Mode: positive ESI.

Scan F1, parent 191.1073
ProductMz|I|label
91.0551|34.7|C7H7+
103.0537|16.9|C8H7+ (C4H8O2 lost)
105.0710|81.5|C8H9+ (C4H6O2 lost)
115.0549|71.1|C9H7+ (C3H8O2 lost)
116.0597|11.3|
117.0710|21.7|C9H9+ (C3H6O2 lost)
119.0850|12.9|C9H11+ (C3H4O2 lost)
128.0627|47.4|C10H8+•
129.0697|84.7|C10H9+ (C2H6O2 lost)
130.0784|100.0|C10H10+•
131.0858|25.9|C10H11+ (C2H4O2 lost)
145.1016|57.3|C11H13+ (CH2O2 lost)
158.0734|23.3|C11H10O+•
173.0961|11.1|C12H13O+ (H2O lost)
Interpretation: Ion C12H15O2+, likely [M+H]+ of C12H14O2; structure open. (p = 0.95). tR 232 s.
Structure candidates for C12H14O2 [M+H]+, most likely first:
  3,3,4,7-tetramethyl-2-benzofuran-1-one, Cc1ccc(C)c2c1C(=O)OC2(C)C, p=7%
  3,3,5,7-tetramethyl-2-benzofuran-1-one, Cc1cc(C)c2c(c1)C(C)(C)OC2=O, p=7%
  Cc1ccc(C)c2c1CC(C)OC2=O (in silico), p=6%
  not listed, p=80%

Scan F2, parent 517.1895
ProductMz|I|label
185.0436|10.5|C6H10NaO5+
271.1339|5.5|C17H19O3+
311.1447|7.4|
329.1588|9.9|C14H26NaO7+
373.1499|5.1|C17H25O9+
411.1993|25.7|C19H32NaO8+
412.2004|7.1|
413.1820|12.6|C20H29O9+
431.1909|14.3|C18H32NaO10+ (C3H2O3 lost)
432.1928|4.6|
455.1873|11.6|
473.2003|77.5|C20H34NaO11+ (CO2 lost)
474.2025|23.5|
517.1892|100.0|C21H34NaO13+ (precursor)
Interpretation: Ion C21H34NaO13+, likely [M+Na]+ of C21H34O13; structure open. (p = 0.97). tR 278 s.

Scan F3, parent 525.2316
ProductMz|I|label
245.0632|5.9|C8H14NaO7+
271.0405|7.5|
274.1061|8.5|C12H18O7+•
287.0358|10.0|
289.0541|31.5|C9H14NaO9+
290.0606|7.5|
439.2318|10.7|C21H36NaO8+ (C3H2O3 lost)
440.2378|5.7|
463.2321|6.6|C23H36NaO8+ (CH2O3 lost)
481.2414|40.9|C23H38NaO9+ (CO2 lost)
482.2502|15.3|
483.1847|5.9|C21H32NaO11+ (C3H6 lost)
507.2197|11.5|
525.2318|100.0|C24H38NaO11+ (precursor)
Interpretation: Ion C24H38NaO11+, likely [M+Na]+ of C24H38O11; structure open. Likely class: Prenol lipids. (p = 0.96). tR 267 s.

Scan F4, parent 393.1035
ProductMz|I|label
81.0346|8.0|C5H5O+
85.0294|6.8|C4H5O2+
97.0290|6.4|C5H5O2+
99.0445|17.0|C5H7O2+
103.0401|21.8|C4H7O3+
109.0289|35.7|C6H5O2+
127.0393|100.0|C6H7O3+
129.0199|5.0|
145.0497|16.9|C6H9O4+
147.0303|4.3|
169.0490|3.6|
193.0472|3.6|
213.0370|6.6|
231.0519|7.6|
Interpretation: Composition C15H21O12+; not identified further. (p = 0.98). tR 278 s.

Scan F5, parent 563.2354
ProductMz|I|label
109.0294|27.5|C6H5O2+
127.0399|100.0|C6H7O3+
135.1173|16.6|C10H15+
145.0497|33.7|C6H9O4+
147.0434|10.8|
159.0292|14.0|C6H7O5+
175.0394|11.2|C10H7O3+
187.0618|9.2|
207.0648|35.9|
213.0408|9.4|C9H9O6+
231.0509|30.8|C9H11O7+
273.0633|9.9|
375.0947|17.1|C15H19O11+
561.2263|13.4|
Interpretation: Ion C25H39O14+, likely [M+H]+ of C25H38O14; structure open. (p = 0.92). tR 276 s.

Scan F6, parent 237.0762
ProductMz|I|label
123.0480|4.6|
151.0403|10.1|C8H7O3+ (C4H6O2 lost)
161.0207|4.7|
178.0249|5.9|
179.0335|16.6|C9H7O4+ (C3H6O lost)
191.0333|18.2|
193.0499|43.2|C10H9O4+ (C2H4O lost)
206.0224|4.8|
207.0292|100.0|C10H7O5+ (C2H6 lost)
208.0345|6.0|
221.0441|12.5|
222.0541|29.4|
223.0579|3.7|
237.0744|10.2|C12H13O5+ (precursor)
Interpretation: Ion C12H13O5+, likely [M+H]+ of C12H12O5; structure open. Likely class: Coumarins and derivatives. (p = 0.99). tR 286 s.
Structure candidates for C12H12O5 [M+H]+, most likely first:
  5,7,8-Trimethoxycoumarin, COc1cc(OC)c2ccc(=O)oc2c1OC, p=26%
  5,6,7-Trimethoxycoumarin, COc1cc2oc(=O)ccc2c(OC)c1OC, p=14%
  5,6,7-trimethoxyisochromen-1-one, COc1cc2c(=O)occc2c(OC)c1OC, p=3%
  not listed, p=57%

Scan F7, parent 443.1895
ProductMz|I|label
227.0540|4.0|C8H12NaO6+
271.0428|7.8|C9H12NaO8+
339.1763|6.4|
355.1425|4.8|
357.1889|24.3|C16H30NaO7+ (C3H2O3 lost)
358.1920|2.9|
373.1561|3.6|
381.1882|16.9|C18H30NaO7+ (CH2O3 lost)
399.2001|54.1|C18H32NaO8+ (CO2 lost)
400.2021|14.1|
425.1793|55.1|C19H30NaO9+ (H2O lost)
426.1824|11.3|
427.1824|3.5|
443.1905|100.0|C19H32NaO10+ (precursor)
Interpretation: Ion C19H32NaO10+, likely [M+Na]+ of C19H32O10; structure open. (p = 0.98). tR 248 s.

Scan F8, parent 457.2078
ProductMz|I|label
109.0295|19.2|C6H5O2+
121.1006|19.3|C9H13+
127.0398|43.5|C6H7O3+
133.1018|94.2|C10H13+
135.0811|20.5|C9H11O+
137.0965|77.1|C9H13O+
145.0488|25.8|
149.1332|36.6|C11H17+
151.1128|40.0|C10H15O+
153.0921|41.1|C9H13O2+
163.1491|17.7|C12H19+
191.1442|100.0|C13H19O+
192.1467|23.1|
209.1534|31.4|C13H21O2+
Interpretation: Ion C22H33O10+, likely [M+H]+ of C22H32O10; structure open. Likely class: Fatty Acyls. (p = 0.93). tR 237 s.
Structure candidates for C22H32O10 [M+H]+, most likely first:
  CC1=CC(=O)CC(C)(C)C1C=CC(C)OC1OC(COC(=O)CC(=O)O)C(O)C(O)C1O (in silico), p=19%
  not listed, p=81%

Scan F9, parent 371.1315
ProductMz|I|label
271.0408|8.9|
285.1349|11.2|C14H21O6+ (CH3NaO3 lost)
309.1360|5.4|
327.1421|52.5|C14H24NaO7+ (CO2 lost)
328.1488|7.6|
371.1321|100.0|C15H24NaO9+ (precursor)
Interpretation: Ion C15H24NaO9+, likely [M+Na]+ of C15H24O9; structure open. Likely class: Fatty Acyls. (p = 0.95). tR 239 s.
Structure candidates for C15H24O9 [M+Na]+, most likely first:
  CCC=CCCOC1OC(COC(=O)CC(=O)O)C(O)C(O)C1O, p=45%
  not listed, p=55%

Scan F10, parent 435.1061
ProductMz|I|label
206.0581|2.2|
207.0659|1.9|
229.0475|100.0|C11H10NaO4+
230.0514|10.7|
231.0511|1.9|
235.0446|2.7|
244.0506|18.6|C15H9NaO2+•
245.0512|1.7|
247.0573|13.6|
248.0604|2.2|
253.0552|36.8|
254.0574|2.6|
332.0787|3.8|
338.0741|3.5|
Interpretation: Composition C22H20NaO8+; not identified further. (p = 0.99). tR 305 s.

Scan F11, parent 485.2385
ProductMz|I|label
105.0188|14.0|C3H5O4+
107.0873|16.1|
121.1044|14.8|
127.0389|27.9|C6H7O3+
135.1167|20.9|C10H15+
137.0965|13.8|C9H13O+
151.1113|20.5|C10H15O+
159.0285|13.9|C6H7O5+
219.1741|25.9|C15H23O+
231.0474|14.5|
237.1852|100.0|C15H25O2+
238.1903|13.4|
439.2314|37.0|
483.2207|63.0|
Interpretation: Ion C24H37O10+, likely [M+H]+ of C24H36O10; structure open. Likely class: Prenol lipids. (p = 0.91). tR 268 s.

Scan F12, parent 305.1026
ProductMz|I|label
131.0492|3.8|C9H7O+
147.0444|14.1|C9H7O2+
159.0438|5.4|C10H7O2+
175.0407|2.2|
203.0345|100.0|C11H7O4+ from *Oc1c2ccoc2cc2oc(=O)ccc12
204.0380|11.1|
205.0388|1.3|
305.1026|3.6|C16H17O6+ (precursor)
Interpretation: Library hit: Oxypeucedanin; C16H16O6; [M+H]+; CC(C)(O)C(O)COc1c2ccoc2cc2oc(=O)ccc12. Class: Phenylpropanoids and polyketides / Coumarins and derivatives. tR 271 s.

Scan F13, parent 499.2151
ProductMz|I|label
127.0388|1.9|C6H7O3+
145.1023|1.3|C11H13+
207.0685|1.9|
347.0891|1.1|
355.1732|6.4|C16H28NaO7+
356.1781|1.4|
397.1835|2.5|C18H30NaO8+
413.1890|1.3|
437.2171|19.7|C21H34NaO8+ (CH2O3 lost)
438.2205|4.2|
439.1960|8.5|C20H32NaO9+ (C2H4O2 lost)
440.1952|2.2|
481.2050|3.0|C22H34NaO10+ (H2O lost)
499.2157|100.0|C22H36NaO11+ (precursor)
Interpretation: Ion C22H36NaO11+, likely [M+Na]+ of C22H36O11; structure open. Likely class: Saccharolipids. (p = 0.98). tR 263 s.
Structure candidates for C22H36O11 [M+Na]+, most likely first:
  CC(O)(CC(=O)O)CC(=O)OCC1OC(OC2CC3C(O)CC2(C)C3(C)C)C(O)C(O)C1O, p=21%
  not listed, p=79%

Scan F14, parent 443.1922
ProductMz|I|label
135.0812|100.0|C9H11O+
136.0838|12.4|
159.1167|16.7|C12H15+
173.0969|26.8|C12H13O+
187.1122|94.4|C13H15O+
188.1162|12.8|
199.1119|20.2|C14H15O+
203.1068|23.5|C13H15O2+
215.1075|78.0|C14H15O2+
217.1207|15.6|
227.1053|22.4|
233.1182|63.8|C14H17O3+
245.1172|52.9|C15H17O3+
263.1270|31.0|
Interpretation: Ion C21H31O10+, likely [M+H]+ of C21H30O10; structure open. Likely class: Prenol lipids. (p = 0.99). tR 222 s.
Structure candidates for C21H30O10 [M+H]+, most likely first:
  CC(C=CC1(O)C(C)=CC(=O)CC1(C)COC1OC(CO)C(O)C(O)C1O)=CC(=O)O, p=8%
  CC(C=CC1(O)C(COC2OC(CO)C(O)C(O)C2O)=CC(=O)CC1(C)C)=CC(=O)O, p=5%
  not listed, p=87%

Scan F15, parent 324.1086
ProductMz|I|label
89.0401|2.1|
117.0346|18.1|C8H5O+
118.0399|1.1|
134.0357|1.1|
135.0442|1.6|
145.0285|82.8|C9H5O2+
146.0328|9.1|
149.0596|19.1|C9H9O2+
150.0633|2.1|
163.0399|1.5|
177.0553|100.0|C10H9O3+
178.0577|9.3|
179.0579|1.1|
Interpretation: Composition C15H18NO7+; not identified further. (p = 1.00). tR 198 s.

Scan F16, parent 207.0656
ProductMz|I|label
91.0552|8.9|
121.0655|28.5|C8H9O+ (C3H2O3 lost)
135.0449|9.6|C8H7O2+ (C3H4O2 lost)
148.0522|15.9|C9H8O2+•
149.0236|57.4|C8H5O3+ (C3H6O lost)
151.0758|25.3|C9H11O2+ (C2O2 lost)
162.0317|9.8|C9H6O3+•
163.0394|40.4|C9H7O3+ (C2H4O lost)
163.0760|17.9|C10H11O2+ (CO2 lost)
164.0472|64.7|C9H8O3+•
191.0346|11.8|C10H7O4+ (CH4 lost)
192.0419|92.6|C10H8O4+•
193.0461|8.9|
207.0657|100.0|C11H11O4+ (precursor)
Interpretation: C11H10O4, seen as [M+H]+. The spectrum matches Citropten, O=c1ccc2c(OC)cc(OC)cc2o1 (MSI level 2). (Phenylpropanoids and polyketides > Coumarins and derivatives). tR 302 s.

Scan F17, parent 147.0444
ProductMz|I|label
65.0405|12.0|
75.0236|4.5|
91.0551|100.0|C7H7+ (C2O2 lost)
92.0586|4.4|
105.0648|3.4|
119.0500|38.2|C8H7O+ (CO lost)
129.0461|4.4|
129.0697|4.2|
147.0455|11.1|C9H7O2+ (precursor)
Interpretation: Composition C9H7O2+; not identified further. (p = 1.00). tR 249 s.

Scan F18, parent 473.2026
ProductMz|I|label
87.0084|11.9|C3H3O3+
95.0861|55.1|C7H11+
105.0707|13.5|C8H9+
113.0582|13.1|
119.0841|12.1|
123.0812|78.3|C8H11O+
127.0397|19.3|C6H7O3+
135.1167|44.1|C10H15+
145.0501|14.8|C6H9O4+
149.0964|69.0|C10H13O+
161.1346|17.6|
189.1269|39.2|
207.1383|100.0|C13H19O2+
208.1438|12.6|
Interpretation: Ion C22H33O11+, likely [M+H]+ of C22H32O11; structure open. (p = 0.91). tR 221 s.

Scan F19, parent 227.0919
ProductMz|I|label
108.0587|3.5|
109.0657|12.6|C7H9O+
121.0655|1.8|
124.0525|1.8|
135.0446|3.0|
137.0600|20.1|C8H9O2+ (C3H6O3 lost)
138.0654|2.6|
139.0757|7.4|C8H11O2+ (C3H4O3 lost)
149.0601|2.0|
153.0923|1.8|
155.0702|6.5|C8H11O3+ (C3H4O2 lost)
167.0707|100.0|C9H11O3+ (C2H4O2 lost)
168.0739|8.6|
181.0863|8.7|C10H13O3+ (CH2O2 lost)
Interpretation: Ion C11H15O5+, likely [M+H]+ of C11H14O5; structure open. (p = 0.89). tR 219 s.

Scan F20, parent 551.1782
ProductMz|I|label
127.0420|4.8|
207.0655|5.7|C11H11O4+
359.0768|14.8|C18H15O8+
360.0879|6.8|
363.1355|5.8|
374.1021|6.5|
389.1243|100.0|C20H21O8+
390.1268|20.2|
Interpretation: Ion C26H31O13+, likely [M+H]+ of C26H30O13; structure open. Likely class: Flavonoids. (p = 0.96). tR 274 s.

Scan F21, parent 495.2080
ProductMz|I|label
81.0353|4.6|
85.0297|8.6|
97.0297|6.7|C5H5O2+
99.0443|12.1|C5H7O2+
103.0399|13.7|C4H7O3+
109.0295|29.6|C6H5O2+
127.0395|100.0|C6H7O3+
128.0429|7.1|
129.0188|4.5|C5H5O4+
145.0499|20.5|C6H9O4+
147.0284|4.3|C5H7O5+
187.0614|6.3|C8H11O5+
213.0398|13.9|C9H9O6+
231.0511|17.0|C9H11O7+
Interpretation: Ion C21H35O13+, likely [M+H]+ of C21H34O13; structure open. (p = 0.98). tR 278 s.

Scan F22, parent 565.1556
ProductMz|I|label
283.0607|48.3|C16H11O5+
284.0637|8.1|
313.0713|100.0|C17H13O6+
314.0750|18.9|
323.0921|7.8|C19H15O5+
337.0713|43.3|C19H13O6+
338.0744|9.6|
349.0720|7.8|
367.0820|18.0|C20H15O7+
379.0826|24.0|
397.0927|30.7|C21H17O8+
398.0952|7.9|
415.1034|25.6|C21H19O9+
433.1137|24.8|C21H21O10+
Interpretation: Ion C26H29O14+, likely [M+H]+ of C26H28O14; structure open. (p = 0.94). tR 220 s.
Structure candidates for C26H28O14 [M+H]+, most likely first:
  O=c1cc(-c2ccc(O)cc2)oc2c(C3OC(CO)C(O)C(O)C3OC3OCC(O)C(O)C3O)c(O)cc(O)c12, p=34%
  Isovitexin 2''-O-arabinoside, O=c1cc(-c2ccc(O)cc2)oc2cc(O)c(C3OC(CO)C(O)C(O)C3OC3OCC(O)C(O)C3O)c(O)c12, p=13%
  not listed, p=53%

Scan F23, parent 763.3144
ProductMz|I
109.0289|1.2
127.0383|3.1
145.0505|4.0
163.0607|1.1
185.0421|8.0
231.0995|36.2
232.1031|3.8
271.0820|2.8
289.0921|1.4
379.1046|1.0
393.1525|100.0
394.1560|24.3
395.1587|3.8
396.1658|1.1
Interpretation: Unknown. tR 254 s.

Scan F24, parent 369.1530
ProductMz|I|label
185.0428|45.4|C6H10NaO5+
187.0483|6.4|
189.0879|6.9|
207.1000|100.0|C10H16NaO3+
208.1037|13.6|
221.0797|7.4|C10H14NaO4+
223.0641|5.6|
237.0316|4.8|
241.0743|7.8|
369.1511|34.9|C16H26NaO8+ (precursor)
Interpretation: Ion C16H26NaO8+, likely [M+Na]+ of C16H26O8; structure open. (p = 0.98). tR 209 s.

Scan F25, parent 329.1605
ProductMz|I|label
81.0712|4.6|
85.0295|6.0|C4H5O2+
91.0550|4.1|C7H7+
93.0709|36.1|C7H9+
105.0707|9.9|C8H9+
111.0813|14.6|C7H11O+
121.1020|100.0|C9H13+
122.1073|7.2|
123.1172|6.6|C9H15+
131.0845|3.7|
139.1119|14.1|C9H15O+
145.0493|4.9|C6H9O4+
149.0971|11.4|C10H13O+
167.1078|17.4|C10H15O2+
Interpretation: Composition C16H25O7+; not identified further. (p = 1.00). tR 208 s.

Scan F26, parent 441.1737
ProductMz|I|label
193.1195|6.0|
227.0532|3.8|
245.0623|4.1|
271.0422|5.5|
287.0375|10.0|C9H12NaO9+
289.0540|16.6|C9H14NaO9+
337.1646|5.6|
355.1733|24.5|C16H28NaO7+ (C3H2O3 lost)
356.1801|4.7|
379.1743|13.3|C18H28NaO7+ (CH2O3 lost)
397.1844|100.0|C18H30NaO8+ (CO2 lost)
398.1874|18.6|
423.1646|21.5|C19H28NaO9+ (H2O lost)
441.1733|92.6|C19H30NaO10+ (precursor)
Interpretation: Ion C19H30NaO10+, likely [M+Na]+ of C19H30O10; structure open. (p = 0.97). tR 235 s.
Structure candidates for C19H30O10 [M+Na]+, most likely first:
  CC(C)C1=CC(OC2OC(COC(=O)CC(=O)O)C(O)C(O)C2O)C(C)(O)CC1, p=12%
  C=CC(C)(O)CCC=C(C)COC1OC(COC(=O)CC(=O)O)C(O)C(O)C1O (in silico), p=8%
  not listed, p=80%

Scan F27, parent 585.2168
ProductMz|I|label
127.0414|2.3|
207.0648|2.3|
379.1736|4.5|C18H28NaO7+
397.1848|2.8|C18H30NaO8+
479.2239|10.1|
481.2079|5.9|C24H33O10+
499.2140|10.8|
500.2173|2.4|
523.2182|5.3|C24H36NaO11+ (CH2O3 lost)
541.2261|59.9|C24H38NaO12+ (CO2 lost)
542.2297|13.7|
543.2358|2.2|
567.2052|2.5|C25H36NaO13+ (H2O lost)
585.2158|100.0|C25H38NaO14+ (precursor)
Interpretation: Ion C25H38NaO14+, likely [M+Na]+ of C25H38O14; structure open. (p = 0.98). tR 274 s.

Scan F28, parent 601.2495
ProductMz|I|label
109.0292|5.9|C6H5O2+
127.0401|24.4|C6H7O3+
137.0963|12.1|C9H13O+
145.0506|7.8|C6H9O4+
149.1339|8.6|C11H17+
151.1131|15.9|C10H15O+
165.1283|19.9|C11H17O+
187.0604|11.7|C8H11O5+
191.1438|11.9|C13H19O+
209.1546|100.0|C13H21O2+
210.1564|12.2|
213.0408|7.8|C9H9O6+
231.0515|8.9|C9H11O7+
599.2094|9.1|
Interpretation: Ion C28H41O14+, likely [M+H]+ of C28H40O14; structure open. (p = 0.94). tR 269 s.
Structure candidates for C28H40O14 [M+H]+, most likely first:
  CC1=CC(=O)CC(C)(C)C1C=CC(C)OC1OC(COC(=O)CC(=O)O)C(O)C(OC(=O)CC(C)(O)CC(=O)O)C1O (in silico), p=11%
  not listed, p=89%

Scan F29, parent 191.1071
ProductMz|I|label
91.0551|56.9|C7H7+
103.0540|26.0|C8H7+ (C4H8O2 lost)
105.0709|100.0|C8H9+ (C4H6O2 lost)
115.0550|61.2|C9H7+ (C3H8O2 lost)
116.0600|18.7|
117.0708|45.4|C9H9+ (C3H6O2 lost)
119.0878|16.7|
128.0621|32.3|C10H8+•
129.0710|76.4|C10H9+ (C2H6O2 lost)
130.0771|83.3|C10H10+•
131.0846|59.6|
143.0878|18.3|
145.1018|93.2|C11H13+ (CH2O2 lost)
158.0736|12.6|C11H10O+•
Interpretation: Ion C12H15O2+, likely [M+H]+ of C12H14O2; structure open. (p = 0.94). tR 253 s.
Structure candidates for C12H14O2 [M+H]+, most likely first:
  3,3,4,7-tetramethyl-2-benzofuran-1-one, Cc1ccc(C)c2c1C(=O)OC2(C)C, p=7%
  3,3,5,7-tetramethyl-2-benzofuran-1-one, Cc1cc(C)c2c(c1)C(C)(C)OC2=O, p=7%
  Cc1ccc(C)c2c1CC(C)OC2=O (in silico), p=6%
  not listed, p=80%

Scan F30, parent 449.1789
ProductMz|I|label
185.0440|1.2|
269.1159|1.3|
287.0564|1.4|
287.1259|100.0|C15H20NaO4+
288.1293|17.6|
289.1297|1.4|
449.1783|25.8|C21H30NaO9+ (precursor)
Interpretation: Ion C21H30NaO9+, likely [M+Na]+ of C21H30O9; structure open. (p = 0.93). tR 229 s.

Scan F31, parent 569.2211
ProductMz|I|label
245.0631|3.8|
289.0542|4.5|C9H14NaO9+
327.1048|15.5|
329.0822|7.6|
347.0952|4.1|C12H20NaO10+
371.0951|9.3|C14H20NaO10+
389.1051|53.5|
390.1096|9.6|
433.0959|100.0|C15H22NaO13+
434.1004|29.5|
435.1088|3.4|
523.2181|5.2|C24H36NaO11+ (CH2O2 lost)
567.2045|8.5|
569.2199|12.1|C25H38NaO13+ (precursor)
Interpretation: Ion C25H38NaO13+, likely [M+Na]+ of C25H38O13; structure open. (p = 0.96). tR 301 s.

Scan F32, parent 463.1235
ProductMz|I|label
313.0707|46.9|C17H13O6+
314.0757|14.5|
328.0575|10.3|
343.0824|100.0|C18H15O7+
344.0847|22.8|
353.1044|9.5|C20H17O6+
367.0831|13.5|C20H15O7+ (C2H8O4 lost)
373.0939|11.5|C19H17O8+ (C3H6O3 lost)
397.0953|10.4|
409.0942|13.7|C22H17O8+ (3 H2O lost)
427.1046|29.8|C22H19O9+ (2 H2O lost)
445.1133|19.3|C22H21O10+ (H2O lost)
446.1177|8.2|
463.1230|15.3|C22H23O11+ (precursor)
Interpretation: Formula C22H22O11, ion [M+H]+. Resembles Scoparin (COc1cc(-c2cc(=O)c3c(O)cc(O)c(C4OC(CO)C(O)C(O)C4O)c3o2)ccc1O) but not peak for peak; possibly an isomer. Ambiguous: Isoscoparin (COc1cc(-c2cc(=O)c3c(O)c(C4OC(CO)C(O)C(O)C4O)c(O)cc3o2)ccc1O) fits too. (Phenylpropanoids and polyketides / Flavonoids). tR 231 s.

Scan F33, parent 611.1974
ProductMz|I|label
85.0296|5.1|C4H5O2+
129.0550|4.3|C6H9O3+
153.0187|14.8|C7H5O4+
177.0550|8.4|C10H9O3+
179.0340|2.6|C9H7O4+
195.0291|5.7|C9H7O5+
219.0289|2.5|C11H7O5+
263.0557|5.0|C13H11O6+
301.0711|22.1|C16H13O6+
302.0746|3.8|
303.0868|100.0|C16H15O6+
304.0901|17.7|
305.0925|2.4|
463.1236|2.2|
Interpretation: Hesperidin, C28H34O15, [M+H]+, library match (level 2). SMILES COc1ccc(C2CC(=O)c3c(O)cc(OC4OC(COC5OC(C)C(O)C(O)C5O)C(O)C(O)C4O)cc3O2)cc1O The isomer Neohesperidin (COc1ccc(C2CC(=O)c3c(O)cc(OC4OC(CO)C(O)C(O)C4OC4OC(C)C(O)C(O)C4O)cc3O2)cc1O) fits about as well. (Phenylpropanoids and polyketides > Flavonoids). tR 243 s.

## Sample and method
Source given for the study: food metagenome
Instrument: maXis
Preparation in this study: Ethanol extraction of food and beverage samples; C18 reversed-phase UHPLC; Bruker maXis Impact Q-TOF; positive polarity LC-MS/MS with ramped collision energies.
Material: food and beverage
Method: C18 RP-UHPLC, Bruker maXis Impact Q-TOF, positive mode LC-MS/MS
Extract: ethanol
Dataset: Global Foodomics dataset 3500
